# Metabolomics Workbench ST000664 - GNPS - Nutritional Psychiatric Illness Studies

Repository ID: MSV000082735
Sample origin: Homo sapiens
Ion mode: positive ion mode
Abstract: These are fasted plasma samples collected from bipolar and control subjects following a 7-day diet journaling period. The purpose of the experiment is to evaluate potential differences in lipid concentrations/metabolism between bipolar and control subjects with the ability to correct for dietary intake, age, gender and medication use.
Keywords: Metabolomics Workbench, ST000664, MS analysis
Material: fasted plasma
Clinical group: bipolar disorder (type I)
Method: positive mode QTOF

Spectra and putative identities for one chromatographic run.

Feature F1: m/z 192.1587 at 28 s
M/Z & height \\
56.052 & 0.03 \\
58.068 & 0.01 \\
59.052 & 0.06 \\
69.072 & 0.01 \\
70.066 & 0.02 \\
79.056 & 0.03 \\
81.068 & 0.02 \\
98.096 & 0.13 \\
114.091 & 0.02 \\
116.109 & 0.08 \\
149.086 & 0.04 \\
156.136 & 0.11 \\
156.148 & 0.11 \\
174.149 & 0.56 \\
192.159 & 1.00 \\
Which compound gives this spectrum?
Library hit: Triisopropanolamine; C9H21NO3; [M+H]+; CC(O)CN(CC(C)O)CC(C)O. A positional isomer or stereoisomer could give the same spectrum.
Peak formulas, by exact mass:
- 98.096 C6H12N+
- 114.091 C6H12NO+
- 174.149 C9H20NO2+
- 192.159 precursor

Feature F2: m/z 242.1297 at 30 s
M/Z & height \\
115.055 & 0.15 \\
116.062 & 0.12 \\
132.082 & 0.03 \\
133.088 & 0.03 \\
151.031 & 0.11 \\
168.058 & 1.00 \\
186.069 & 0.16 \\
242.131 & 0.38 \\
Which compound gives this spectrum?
[M+H]+ of threo-Dihydrobupropion (C13H20ClNO); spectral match. CC(NC(C)(C)C)C(O)c1cccc(Cl)c1 Stereochemistry is not determined. Class: Benzene and substituted derivatives.
Peak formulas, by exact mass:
- 115.055 C9H7+
- 116.062 C9H8+•
- 132.082 C9H10N+
- 168.058 C9H11ClN+
- 186.069 C9H13ClNO+ (piece *NC(C)C(O)c1cccc(Cl)c1)
- 242.131 precursor

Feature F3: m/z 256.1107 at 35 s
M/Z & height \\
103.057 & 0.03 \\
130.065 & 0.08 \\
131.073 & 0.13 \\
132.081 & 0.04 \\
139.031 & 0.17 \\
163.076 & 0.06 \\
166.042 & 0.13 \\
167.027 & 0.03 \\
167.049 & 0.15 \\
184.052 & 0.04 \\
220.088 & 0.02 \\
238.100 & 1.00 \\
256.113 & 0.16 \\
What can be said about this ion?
C13H18ClNO2, seen as [M+H]+. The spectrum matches Radafaxine, CC1NC(C)(C)COC1(O)c1cccc(Cl)c1 (MSI level 2). The isomer hydroxybupropion (CC(NC(C)(C)CO)C(=O)c1cccc(Cl)c1) fits about as well.
Peak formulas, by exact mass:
- 130.065 C9H8N+
- 131.073 C9H9N+•
- 132.081 C9H10N+
- 139.031 C8H8Cl+
- 166.042 C9H9ClN+
- 167.027 C9H8ClO+
- 167.049 C9H10ClN+•
- 184.052 C9H11ClNO+
- 238.100 C13H17ClNO+
- 256.113 precursor

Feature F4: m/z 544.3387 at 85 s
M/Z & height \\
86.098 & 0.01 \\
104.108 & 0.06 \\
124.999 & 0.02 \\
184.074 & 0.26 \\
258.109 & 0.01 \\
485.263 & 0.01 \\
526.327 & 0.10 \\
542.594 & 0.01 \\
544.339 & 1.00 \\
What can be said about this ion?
C28H51NO7P+; most likely C28H50NO7P as [M+H]+. No structure assigned. Class: Glycerophospholipids.
Peak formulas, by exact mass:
- 86.098 C5H12N+
- 104.108 C5H14NO+
- 124.999 C2H6O4P+
- 184.074 C5H15NO4P+
- 526.327 C28H49NO6P+
- 544.339 precursor

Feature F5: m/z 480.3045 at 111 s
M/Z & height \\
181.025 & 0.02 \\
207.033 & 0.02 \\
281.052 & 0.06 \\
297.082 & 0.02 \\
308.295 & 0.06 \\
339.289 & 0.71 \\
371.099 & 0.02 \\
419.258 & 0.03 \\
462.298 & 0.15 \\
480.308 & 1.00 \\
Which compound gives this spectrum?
C23H47NO7P+; most likely C23H46NO7P as [M+H]+. No structure assigned. Class: Glycerophospholipids.
Peak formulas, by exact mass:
- 308.295 C20H38NO+
- 339.289 C21H39O3+
- 419.258 C21H40O6P+
- 462.298 C23H45NO6P+
- 480.308 precursor

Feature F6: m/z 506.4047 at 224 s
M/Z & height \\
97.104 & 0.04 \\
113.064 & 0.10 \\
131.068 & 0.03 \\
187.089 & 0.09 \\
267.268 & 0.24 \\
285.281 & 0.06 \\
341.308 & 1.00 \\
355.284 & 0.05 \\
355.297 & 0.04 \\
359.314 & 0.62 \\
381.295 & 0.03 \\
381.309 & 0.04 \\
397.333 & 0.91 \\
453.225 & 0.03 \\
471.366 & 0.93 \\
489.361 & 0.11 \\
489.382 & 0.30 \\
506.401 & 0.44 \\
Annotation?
Ion formula C27H56NO7+; adduct and structure open.
Peak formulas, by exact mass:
- 267.268 C18H35O+
- 285.281 C18H37O2+
- 341.308 C24H39N+•
- 359.314 C21H43O4+
- 397.333 C24H45O4+
- 489.382 C27H53O7+
- 506.401 precursor

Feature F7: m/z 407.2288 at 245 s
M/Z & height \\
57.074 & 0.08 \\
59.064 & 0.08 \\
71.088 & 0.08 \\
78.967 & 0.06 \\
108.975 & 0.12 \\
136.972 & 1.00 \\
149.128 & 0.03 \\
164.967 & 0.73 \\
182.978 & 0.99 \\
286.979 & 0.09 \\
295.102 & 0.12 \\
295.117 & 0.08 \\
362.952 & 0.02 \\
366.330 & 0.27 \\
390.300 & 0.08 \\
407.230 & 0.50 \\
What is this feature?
C20H39O4S2+; most likely C20H38O4S2 as [M+H]+. No structure assigned.
Peak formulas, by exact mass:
- 78.967 CH3S2+
- 136.972 C3H5O2S2+
- 164.967 C4H5O3S2+
- 182.978 C4H7O4S2+
- 295.102 C12H23O4S2+
- 407.230 precursor
Ranked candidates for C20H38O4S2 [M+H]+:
- 36% CCCCC(CC)COC(=O)CSSCC(=O)OCC(CC)CCCC
- 5% CCCCC(C)CCOC(=O)CSSCC(=O)OCCC(C)CCCC
- 5% CC(C)CCC(C)COC(=O)CSSCC(=O)OCC(C)CCC(C)C
- 4% octyl 2-[(2-octoxy-2-oxoethyl)disulfanyl]acetate, CCCCCCCCOC(=O)CSSCC(=O)OCCCCCCCC
- 4% CCCC(C)C(C)COC(=O)CSSCC(=O)OCC(C)C(C)CCC
- 46% not listed

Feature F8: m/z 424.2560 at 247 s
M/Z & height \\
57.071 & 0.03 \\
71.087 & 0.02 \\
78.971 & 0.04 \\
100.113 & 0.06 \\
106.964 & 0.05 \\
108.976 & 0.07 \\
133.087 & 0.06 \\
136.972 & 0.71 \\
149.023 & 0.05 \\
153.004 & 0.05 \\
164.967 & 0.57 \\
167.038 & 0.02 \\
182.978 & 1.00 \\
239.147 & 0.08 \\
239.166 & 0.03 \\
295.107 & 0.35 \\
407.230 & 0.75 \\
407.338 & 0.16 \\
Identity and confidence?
C20H42NO4S2+; most likely C20H38O4S2 as [M+NH4]+. No structure assigned.
Peak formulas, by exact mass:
- 136.972 C3H5O2S2+
- 153.004 C4H9O2S2+
- 164.967 C4H5O3S2+
- 182.978 C4H7O4S2+
- 407.230 C20H39O4S2+
Ranked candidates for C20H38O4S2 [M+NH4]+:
- 29% CCCCC(CC)COC(=O)CSSCC(=O)OCC(CC)CCCC
- 14% CC(C)CCCCCOC(=O)CSSCC(=O)OCCCCCC(C)C
- 7% octyl 2-[(2-octoxy-2-oxoethyl)disulfanyl]acetate, CCCCCCCCOC(=O)CSSCC(=O)OCCCCCCCC
- 4% CCCCC(C)CCOC(=O)CSSCC(=O)OCCC(C)CCCC
- 3% CC(C)CCC(C)COC(=O)CSSCC(=O)OCC(C)CCC(C)C
- 43% not listed

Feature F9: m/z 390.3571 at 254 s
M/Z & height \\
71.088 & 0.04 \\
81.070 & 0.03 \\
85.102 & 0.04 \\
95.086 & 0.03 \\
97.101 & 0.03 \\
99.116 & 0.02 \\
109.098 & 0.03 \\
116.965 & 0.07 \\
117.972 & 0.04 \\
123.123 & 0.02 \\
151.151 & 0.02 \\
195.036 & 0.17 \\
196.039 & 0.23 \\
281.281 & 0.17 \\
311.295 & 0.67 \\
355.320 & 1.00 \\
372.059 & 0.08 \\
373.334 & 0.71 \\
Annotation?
Ion formula C22H48NO4+; adduct and structure open.
Peak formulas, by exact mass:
- 311.295 C20H39O2+
- 355.320 C22H43O3+
- 373.334 C22H45O4+

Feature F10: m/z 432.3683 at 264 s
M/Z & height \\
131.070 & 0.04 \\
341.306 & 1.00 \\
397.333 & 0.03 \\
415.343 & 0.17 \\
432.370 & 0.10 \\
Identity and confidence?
C24H50NO5+; most likely C24H46O5 as [M+NH4]+. No structure assigned.
Peak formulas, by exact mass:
- 341.306 C21H41O3+
- 415.343 C24H47O5+
- 432.370 precursor

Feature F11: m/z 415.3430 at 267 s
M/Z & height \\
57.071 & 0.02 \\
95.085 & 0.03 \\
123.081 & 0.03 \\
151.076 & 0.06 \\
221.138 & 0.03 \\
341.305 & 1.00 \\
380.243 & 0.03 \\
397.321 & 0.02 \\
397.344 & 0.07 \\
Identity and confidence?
C24H47O5+; most likely C24H46O5 as [M+H]+. No structure assigned.
Peak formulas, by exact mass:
- 151.076 C9H11O2+
- 341.305 C21H41O3+

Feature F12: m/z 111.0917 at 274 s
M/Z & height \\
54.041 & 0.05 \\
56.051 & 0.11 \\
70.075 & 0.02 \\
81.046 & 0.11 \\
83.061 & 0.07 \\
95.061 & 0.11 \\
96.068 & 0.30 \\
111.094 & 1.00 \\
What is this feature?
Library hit: 2-Ethyl-4-methyl-1H-imidazole; C6H10N2; [M+H]+; c1[nH]c(CC)nc1C.
Peak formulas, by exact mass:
- 81.046 C4H5N2+
- 83.061 C4H7N2+
- 95.061 C5H7N2+

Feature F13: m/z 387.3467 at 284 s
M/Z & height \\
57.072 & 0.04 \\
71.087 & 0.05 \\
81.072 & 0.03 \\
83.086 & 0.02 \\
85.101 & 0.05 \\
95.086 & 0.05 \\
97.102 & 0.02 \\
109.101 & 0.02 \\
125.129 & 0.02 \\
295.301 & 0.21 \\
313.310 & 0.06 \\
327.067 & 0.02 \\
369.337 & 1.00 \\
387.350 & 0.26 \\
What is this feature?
Ion formula C23H47O4+; adduct and structure open. Class: Glycerolipids.
Peak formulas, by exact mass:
- 85.101 C6H13+
- 95.086 C7H11+
- 295.301 C20H39O+
- 313.310 C20H41O2+
- 369.337 C23H45O3+
- 387.350 precursor

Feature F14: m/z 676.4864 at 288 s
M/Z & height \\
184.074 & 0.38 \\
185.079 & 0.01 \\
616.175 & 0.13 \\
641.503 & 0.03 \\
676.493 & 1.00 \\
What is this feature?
C36H71NO8P+; most likely C36H70NO8P as [M+H]+. No structure assigned. Class: Glycerophospholipids.
Peak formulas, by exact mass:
- 184.074 C5H15NO4P+
- 676.493 precursor

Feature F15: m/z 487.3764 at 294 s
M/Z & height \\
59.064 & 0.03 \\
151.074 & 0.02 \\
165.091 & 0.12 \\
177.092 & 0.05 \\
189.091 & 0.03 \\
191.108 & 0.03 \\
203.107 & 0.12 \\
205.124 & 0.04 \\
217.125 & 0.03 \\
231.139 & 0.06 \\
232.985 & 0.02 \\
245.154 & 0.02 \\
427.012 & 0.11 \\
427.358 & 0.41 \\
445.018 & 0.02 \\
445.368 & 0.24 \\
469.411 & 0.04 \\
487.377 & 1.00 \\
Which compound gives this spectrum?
Ion formula C31H51O4+; adduct and structure open. Class: Prenol lipids.
Peak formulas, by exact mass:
- 165.091 C10H13O2+
- 177.092 C11H13O2+
- 189.091 C12H13O2+
- 191.108 C12H15O2+
- 203.107 C13H15O2+
- 231.139 C15H19O2+
- 245.154 C16H21O2+
- 427.358 C29H47O2+
- 445.368 C29H49O3+
- 487.377 precursor

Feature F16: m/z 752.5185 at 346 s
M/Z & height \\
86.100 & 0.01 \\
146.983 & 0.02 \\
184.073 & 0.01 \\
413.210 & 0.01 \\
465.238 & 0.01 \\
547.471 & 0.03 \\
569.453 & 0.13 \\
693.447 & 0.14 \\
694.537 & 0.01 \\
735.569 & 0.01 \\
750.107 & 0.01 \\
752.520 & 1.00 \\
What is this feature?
Ion formula C40H76NNaO8P+; adduct and structure open. Class: Glycerophospholipids.
Peak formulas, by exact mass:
- 146.983 C2H5NaO4P+
- 693.447 C37H67NaO8P+
- 752.520 precursor

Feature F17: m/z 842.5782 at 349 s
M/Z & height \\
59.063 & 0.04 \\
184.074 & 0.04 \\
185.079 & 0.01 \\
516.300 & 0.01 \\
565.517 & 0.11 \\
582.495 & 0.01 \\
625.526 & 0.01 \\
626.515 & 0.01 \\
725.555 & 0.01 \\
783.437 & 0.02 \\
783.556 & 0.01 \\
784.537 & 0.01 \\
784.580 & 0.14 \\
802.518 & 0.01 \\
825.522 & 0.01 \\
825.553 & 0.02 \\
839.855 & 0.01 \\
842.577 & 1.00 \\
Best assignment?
Level 4: C42H85NO13P+.
Peak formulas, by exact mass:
- 184.074 C5H15NO4P+
- 565.517 C36H69O4+
- 784.537 C39H79NO12P+
- 825.553 C42H82O13P+
- 842.577 precursor

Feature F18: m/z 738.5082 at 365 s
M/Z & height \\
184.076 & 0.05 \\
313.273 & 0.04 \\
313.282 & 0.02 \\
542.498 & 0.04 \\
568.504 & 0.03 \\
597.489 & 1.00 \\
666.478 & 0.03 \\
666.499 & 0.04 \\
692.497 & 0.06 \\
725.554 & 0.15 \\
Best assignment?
Ion formula C41H73NO8P+; adduct and structure open. Class: Glycerophospholipids.
Peak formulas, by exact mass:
- 184.076 C12H10NO+
- 597.489 C39H65O4+

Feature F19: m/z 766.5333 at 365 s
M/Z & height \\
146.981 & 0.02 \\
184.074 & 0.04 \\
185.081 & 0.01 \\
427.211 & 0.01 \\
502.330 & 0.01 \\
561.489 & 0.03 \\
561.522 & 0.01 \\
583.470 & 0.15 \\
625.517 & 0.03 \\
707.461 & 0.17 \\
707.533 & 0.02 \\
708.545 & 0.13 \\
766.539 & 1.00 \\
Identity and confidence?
Ion formula C41H78NNaO8P+; adduct and structure open. Class: Glycerophospholipids.
Peak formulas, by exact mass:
- 146.981 C2H5NaO4P+
- 185.081 C9H13O4+
- 625.517 C39H70NaO4+
- 707.461 C38H69NaO8P+
- 766.539 precursor

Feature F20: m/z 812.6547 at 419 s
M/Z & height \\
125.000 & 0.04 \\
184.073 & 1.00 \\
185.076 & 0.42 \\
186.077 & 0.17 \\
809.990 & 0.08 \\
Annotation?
Formula only (level 4): ion C47H91NO7P+; adduct uncertain.
Peak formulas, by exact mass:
- 184.073 C5H15NO4P+

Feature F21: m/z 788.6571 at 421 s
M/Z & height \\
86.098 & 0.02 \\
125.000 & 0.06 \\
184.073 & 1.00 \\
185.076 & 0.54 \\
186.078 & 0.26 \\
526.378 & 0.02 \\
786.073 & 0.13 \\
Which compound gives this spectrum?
Lipid PC O-37:1 (C45H90NO7P, [M+H]+); chains and positions are not fixed.
Peak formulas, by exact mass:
- 125.000 C2H6O4P+
- 184.073 C5H15NO4P+

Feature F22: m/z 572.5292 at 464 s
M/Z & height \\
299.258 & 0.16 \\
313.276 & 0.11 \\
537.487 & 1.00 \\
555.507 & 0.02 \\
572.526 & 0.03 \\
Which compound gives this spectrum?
Tentative composition C34H70NO5+.
Peak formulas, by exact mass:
- 299.258 C18H35O3+
- 313.276 C19H37O3+
- 537.487 C34H65O4+
- 572.526 precursor

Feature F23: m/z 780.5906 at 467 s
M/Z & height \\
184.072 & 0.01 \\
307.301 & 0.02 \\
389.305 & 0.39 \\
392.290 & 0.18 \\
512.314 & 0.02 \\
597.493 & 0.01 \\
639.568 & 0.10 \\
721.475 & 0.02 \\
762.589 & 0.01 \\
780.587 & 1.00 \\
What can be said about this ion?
Ion formula C45H83NO7P+; adduct and structure open. Class: Glycerophospholipids.
Peak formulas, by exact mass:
- 389.305 C25H41O3+
- 392.290 C24H40O4+•
- 512.314 C27H47NO6P+
- 780.587 precursor

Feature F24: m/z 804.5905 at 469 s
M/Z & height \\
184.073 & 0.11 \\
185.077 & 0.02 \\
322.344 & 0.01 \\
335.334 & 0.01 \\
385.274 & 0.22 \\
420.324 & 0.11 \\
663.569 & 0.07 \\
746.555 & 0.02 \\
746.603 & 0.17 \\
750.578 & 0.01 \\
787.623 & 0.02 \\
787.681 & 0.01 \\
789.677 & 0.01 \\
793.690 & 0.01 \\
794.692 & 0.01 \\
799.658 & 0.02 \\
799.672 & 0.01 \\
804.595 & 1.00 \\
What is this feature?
Ion formula C47H83NO7P+; adduct and structure open. Class: Glycerophospholipids.
Peak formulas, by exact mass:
- 184.073 C5H15NO4P+
- 335.334 C23H43O+
- 750.578 C44H81NO6P+
- 804.595 precursor

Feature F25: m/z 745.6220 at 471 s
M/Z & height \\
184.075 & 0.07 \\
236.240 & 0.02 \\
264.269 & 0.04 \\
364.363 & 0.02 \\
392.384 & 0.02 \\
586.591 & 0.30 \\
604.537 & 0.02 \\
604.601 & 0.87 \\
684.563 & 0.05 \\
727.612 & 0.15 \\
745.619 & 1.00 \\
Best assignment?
Ion formula C42H86N2O6P+; adduct and structure open. Class: Organic phosphoric acids and derivatives.
Peak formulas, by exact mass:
- 184.075 C12H10NO+
- 264.269 C18H34N+
- 586.591 C40H76NO+
- 604.601 C40H78NO2+
- 727.612 C42H84N2O5P+
- 745.619 precursor

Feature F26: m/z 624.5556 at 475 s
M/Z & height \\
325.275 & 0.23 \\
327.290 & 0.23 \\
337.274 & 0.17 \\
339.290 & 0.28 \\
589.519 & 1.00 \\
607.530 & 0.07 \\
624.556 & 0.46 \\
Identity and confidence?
[M+NH4]+ of DG 35:2, C38H70O5 (rule-based lipid annotation). Sum composition; the individual chains are not resolved.
Peak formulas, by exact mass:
- 325.275 C20H37O3+
- 327.290 C20H39O3+
- 337.274 C21H37O3+
- 339.290 C21H39O3+
- 589.519 C38H69O4+
- 607.530 C38H71O5+
- 624.556 precursor

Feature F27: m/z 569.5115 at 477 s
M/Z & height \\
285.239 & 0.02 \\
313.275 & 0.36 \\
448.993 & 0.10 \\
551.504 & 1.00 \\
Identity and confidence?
Tentative composition C35H69O5+.
Peak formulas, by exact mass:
- 313.275 C19H37O3+
- 551.504 C35H67O4+

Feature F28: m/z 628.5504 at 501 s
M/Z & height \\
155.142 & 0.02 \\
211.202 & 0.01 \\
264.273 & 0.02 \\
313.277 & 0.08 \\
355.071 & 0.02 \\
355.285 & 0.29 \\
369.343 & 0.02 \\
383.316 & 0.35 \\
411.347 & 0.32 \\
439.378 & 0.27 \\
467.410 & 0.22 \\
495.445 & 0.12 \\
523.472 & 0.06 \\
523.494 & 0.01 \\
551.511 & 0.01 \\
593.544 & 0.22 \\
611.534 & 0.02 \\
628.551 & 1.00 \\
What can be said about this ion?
Ion formula C37H74NO6+; adduct and structure open. Class: Glycerolipids.
Peak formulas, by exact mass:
- 313.277 C22H35N+•
- 355.285 C21H39O4+
- 383.316 C23H43O4+
- 411.347 C25H47O4+
- 439.378 C27H51O4+
- 467.410 C29H55O4+
- 495.445 C34H57NO+•
- 523.472 C33H63O4+
- 628.551 precursor

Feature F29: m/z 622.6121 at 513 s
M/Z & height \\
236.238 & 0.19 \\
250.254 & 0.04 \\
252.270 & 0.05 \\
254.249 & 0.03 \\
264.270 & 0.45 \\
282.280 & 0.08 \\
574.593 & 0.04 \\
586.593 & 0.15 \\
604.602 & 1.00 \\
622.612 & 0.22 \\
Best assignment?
Lipid: Cer 40:1;O2 (C40H79NO3, [M+H]+).
Peak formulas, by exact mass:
- 236.238 C16H30N+
- 250.254 C17H32N+
- 252.270 C17H34N+
- 264.270 C18H34N+
- 282.280 C18H36NO+
- 586.593 C40H76NO+
- 604.602 C40H78NO2+
- 622.612 precursor
